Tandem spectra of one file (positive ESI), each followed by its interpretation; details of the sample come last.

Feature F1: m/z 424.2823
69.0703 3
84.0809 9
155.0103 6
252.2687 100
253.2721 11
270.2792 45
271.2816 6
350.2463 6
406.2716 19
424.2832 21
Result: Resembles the [M+H]+ spectrum of LPE O-16:1 (m/z 438.2979); the precursor differs by -CH2. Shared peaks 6, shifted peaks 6. So [M+H]+ of C20H42NO6P. Suggests one CH2 fewer (demethylated form or lower homolog). Treat the relationship as a lead only. Retention time: 6.0 min.
Peaks: 424.2832 precursor; 406.2716 C20H41NO5P+ loss of H2O; 350.2463 C17H37NO4P+ loss of C3H6O2; 270.2792 C17H36NO+; 252.2687 C17H34N+; 155.0103 C3H8O5P+; 84.0809 C5H10N+; 69.0703 C5H9+

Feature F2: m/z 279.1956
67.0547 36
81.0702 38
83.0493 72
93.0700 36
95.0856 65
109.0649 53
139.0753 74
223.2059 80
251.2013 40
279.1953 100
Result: Composition C17H27O3+; not identified further. Confidence 0.99. Retention time: 5.2 min.
Peaks: 279.1953 precursor; 251.2013 C16H27O2+ loss of CO; 223.2059 C15H27O+ loss of C2O2; 139.0753 C8H11O2+; 109.0649 C7H9O+; 95.0856 C7H11+; 93.0700 C7H9+; 83.0493 C5H7O+; 81.0702 C6H9+; 67.0547 C5H7+

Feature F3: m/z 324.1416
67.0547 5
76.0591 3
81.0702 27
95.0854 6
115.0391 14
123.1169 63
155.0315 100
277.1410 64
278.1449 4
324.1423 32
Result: Likely formula C14H23NO6 ([M+Na]+, ion C14H23NNaO6+). Class: Fatty Acyls. Confidence 0.96. Retention time: 5.5 min.
Peaks: 324.1423 precursor; 155.0315 C5H8NaO4+; 123.1169 C9H15+; 115.0391 C5H7O3+; 95.0854 C7H11+; 81.0702 C6H9+; 67.0547 C5H7+

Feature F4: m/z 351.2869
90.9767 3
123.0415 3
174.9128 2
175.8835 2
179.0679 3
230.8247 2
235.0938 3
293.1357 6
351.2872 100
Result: Unknown. Retention time: 5.7 min.

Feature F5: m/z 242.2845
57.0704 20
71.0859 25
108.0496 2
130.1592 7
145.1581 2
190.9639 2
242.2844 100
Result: Composition C16H36N+; not identified further. Class: Organonitrogen compounds. Confidence 1.00. Retention time: 5.4 min.
Peaks: 242.2844 precursor; 130.1592 C8H20N+; 71.0859 C5H11+; 57.0704 C4H9+

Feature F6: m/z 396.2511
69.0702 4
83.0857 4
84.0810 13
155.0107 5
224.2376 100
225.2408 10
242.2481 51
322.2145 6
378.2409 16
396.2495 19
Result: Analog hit: LPE O-16:1 | [M+H]+ | delta -42.0470 | -C3H6. (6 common, 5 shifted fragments) Likely C18H38NO6P, observed as [M+H]+. Likely change: C3H6 fewer (shorter chain). Treat the relationship as a lead only. Retention time: 5.4 min.
Peaks: 396.2495 precursor; 378.2409 C18H37NO5P+ loss of H2O; 322.2145 C15H33NO4P+ loss of C3H6O2; 242.2481 C15H32NO+; 224.2376 C15H30N+; 155.0107 C3H8O5P+; 84.0810 C5H10N+; 83.0857 C6H11+; 69.0702 C5H9+

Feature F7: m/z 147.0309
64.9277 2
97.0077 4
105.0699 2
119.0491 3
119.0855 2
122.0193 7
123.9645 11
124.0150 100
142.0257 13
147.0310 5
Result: No annotation. Retention time: 5.1 min.

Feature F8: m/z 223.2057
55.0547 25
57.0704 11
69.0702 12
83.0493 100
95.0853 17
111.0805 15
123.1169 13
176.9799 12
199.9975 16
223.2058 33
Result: Composition C15H27O+; not identified further. Confidence 1.00. Retention time: 5.2 min.
Peaks: 223.2058 precursor; 123.1169 C9H15+; 111.0805 C7H11O+; 95.0853 C7H11+; 83.0493 C5H7O+; 69.0702 C5H9+; 57.0704 C4H9+; 55.0547 C4H7+

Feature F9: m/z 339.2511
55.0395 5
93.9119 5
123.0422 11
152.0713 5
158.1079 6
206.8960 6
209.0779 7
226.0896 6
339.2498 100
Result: Not annotated. Retention time: 5.3 min.

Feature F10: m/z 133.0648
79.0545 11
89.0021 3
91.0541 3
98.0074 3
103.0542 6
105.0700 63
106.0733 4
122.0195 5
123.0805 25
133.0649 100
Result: Composition C9H9O+; not identified further. Class: Benzene and substituted derivatives. Confidence 1.00. Retention time: 5.2 min.
Peaks: 133.0649 precursor; 105.0700 C8H9+ loss of CO; 103.0542 C8H7+ loss of CH2O; 91.0541 C7H7+ loss of C2H2O; 79.0545 C6H7+ loss of C3H2O

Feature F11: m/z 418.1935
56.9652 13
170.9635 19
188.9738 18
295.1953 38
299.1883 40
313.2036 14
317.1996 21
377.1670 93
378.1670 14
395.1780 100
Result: Not annotated. Retention time: 5.9 min.

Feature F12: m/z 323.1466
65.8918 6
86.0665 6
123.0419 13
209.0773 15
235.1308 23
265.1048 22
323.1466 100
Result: Likely formula C15H24O6 ([M+Na]+, ion C15H24NaO6+). Confidence 0.97. Retention time: 6.2 min.
Ranked candidates for C15H24O6 [M+Na]+: C=CCOC1C(C2COC(C)(C)O2)OC2OC(C)(C)OC21, p=0.06; C=CCC1(O)C(C2COC(C)(C)O2)OC2OC(C)(C)OC21, p=0.06; C=CC1(O)C2OC(C)(C)OC2OC1(C)C1COC(C)(C)O1, p=0.03; something else, p=0.85
Peaks: 323.1466 precursor; 265.1048 C12H18NaO5+ loss of C3H6O; 235.1308 C12H20NaO3+ loss of C3H4O3; 123.0419 C5H8NaO2+

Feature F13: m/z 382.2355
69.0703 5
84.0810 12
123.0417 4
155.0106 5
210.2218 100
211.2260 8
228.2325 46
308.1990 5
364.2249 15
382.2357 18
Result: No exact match. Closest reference: LPE O-16:1 ([M+H]+ 438.2979), shifted by -56.0626 (-C4H8). (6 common, 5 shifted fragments) Ion C17H37NO6P+, neutral C17H36NO6P. Reads as C4H8 fewer (shorter chain). Treat the relationship as a lead only. Retention time: 5.2 min.
Peaks: 382.2357 precursor; 364.2249 C17H35NO5P+ loss of H2O; 308.1990 C14H31NO4P+ loss of C3H6O2; 228.2325 C14H30NO+; 210.2218 C14H28N+; 155.0106 C3H8O5P+; 84.0810 C5H10N+; 69.0703 C5H9+

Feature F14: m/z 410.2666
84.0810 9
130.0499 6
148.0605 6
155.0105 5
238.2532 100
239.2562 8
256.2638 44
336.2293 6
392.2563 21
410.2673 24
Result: [M+H]+ of LPE O-14:1, C19H40NO6P. Confidence 0.93. Retention time: 5.8 min.
Peaks: 410.2673 precursor; 392.2563 C19H39NO5P+ loss of H2O; 336.2293 C16H35NO4P+ loss of C3H6O2; 256.2638 C16H34NO+; 238.2532 C16H32N+; 155.0105 C3H8O5P+; 130.0499 C5H8NO3+; 84.0810 C5H10N+

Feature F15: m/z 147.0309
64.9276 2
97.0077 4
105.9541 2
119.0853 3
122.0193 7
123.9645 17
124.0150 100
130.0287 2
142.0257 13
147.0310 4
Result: No confident match or formula. Retention time: 5.6 min.

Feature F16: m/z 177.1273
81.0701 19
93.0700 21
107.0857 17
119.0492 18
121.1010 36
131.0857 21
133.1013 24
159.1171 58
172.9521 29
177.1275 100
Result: Composition C12H17O+; not identified further. Confidence 1.00. Retention time: 5.4 min.
Peaks: 177.1275 precursor; 159.1171 C12H15+ loss of H2O; 133.1013 C10H13+ loss of C2H4O; 131.0857 C10H11+ loss of C2H6O; 121.1010 C9H13+ loss of C3H4O; 119.0492 C8H7O+ loss of C4H10; 107.0857 C8H11+ loss of C4H6O; 93.0700 C7H9+ loss of C5H8O; 81.0701 C6H9+ loss of C6H8O

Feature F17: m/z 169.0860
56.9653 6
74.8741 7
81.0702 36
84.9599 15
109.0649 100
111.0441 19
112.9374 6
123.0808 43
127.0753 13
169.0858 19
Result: Likely formula C9H12O3 ([M+H]+, ion C9H13O3+). Confidence 0.88. Retention time: 5.6 min.
Ranked candidates for C9H12O3 [M+H]+: 3-methyl-2-(3-oxobutyl)-2H-furan-5-one, CC(=O)CCC1OC(=O)C=C1C, p=0.18; 3,5-dimethyl-5-(2-oxopropyl)furan-2-one, CC(=O)CC1(C)C=C(C)C(=O)O1, p=0.14; CC(=O)CCC1=C(C)COC1=O (in silico), p=0.07; CC(=O)CC1OC(=O)C(C)=C1C (in silico), p=0.03; something else, p=0.58
Peaks: 169.0858 precursor; 127.0753 C7H11O2+ loss of C2H2O; 123.0808 C8H11O+ loss of CH2O2; 111.0441 C6H7O2+ loss of C3H6O; 109.0649 C7H9O+ loss of C2H4O2; 81.0702 C6H9+ loss of C3H4O3

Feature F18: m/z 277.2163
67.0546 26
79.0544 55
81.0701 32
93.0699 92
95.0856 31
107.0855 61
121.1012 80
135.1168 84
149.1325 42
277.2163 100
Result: Composition C18H29O2+; not identified further. Confidence 1.00. Retention time: 6.0 min.
Peaks: 277.2163 precursor; 149.1325 C11H17+; 135.1168 C10H15+; 121.1012 C9H13+; 107.0855 C8H11+; 95.0856 C7H11+; 93.0699 C7H9+; 81.0701 C6H9+; 79.0544 C6H7+; 67.0546 C5H7+

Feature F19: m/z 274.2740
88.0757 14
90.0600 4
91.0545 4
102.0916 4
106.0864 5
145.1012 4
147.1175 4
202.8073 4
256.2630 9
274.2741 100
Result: Composition C16H36NO2+; not identified further. Class: Fatty Acyls. Confidence 1.00. Retention time: 5.6 min.
Peaks: 274.2741 precursor; 256.2630 C16H34NO+ loss of H2O

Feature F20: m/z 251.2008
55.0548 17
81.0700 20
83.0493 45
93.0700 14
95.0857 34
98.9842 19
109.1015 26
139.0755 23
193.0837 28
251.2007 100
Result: Composition C16H27O2+; not identified further. Confidence 1.00. Retention time: 5.2 min.
Peaks: 251.2007 precursor; 139.0755 C8H11O2+; 109.1015 C8H13+; 95.0857 C7H11+; 93.0700 C7H9+; 83.0493 C5H7O+; 81.0700 C6H9+; 55.0548 C4H7+

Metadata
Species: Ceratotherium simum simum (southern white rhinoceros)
MS platform: Q Exactive
Sample: extract: methanol-water (1:1); setting: zoo; material: feces; method: C18 reverse phase, positive ESI, Q Exactive; latitude and longitude as deposited: 32.88 N, 117.23 W; sex: female; health: healthy
Project: SD Zoo - Rhino fecal samples 2019
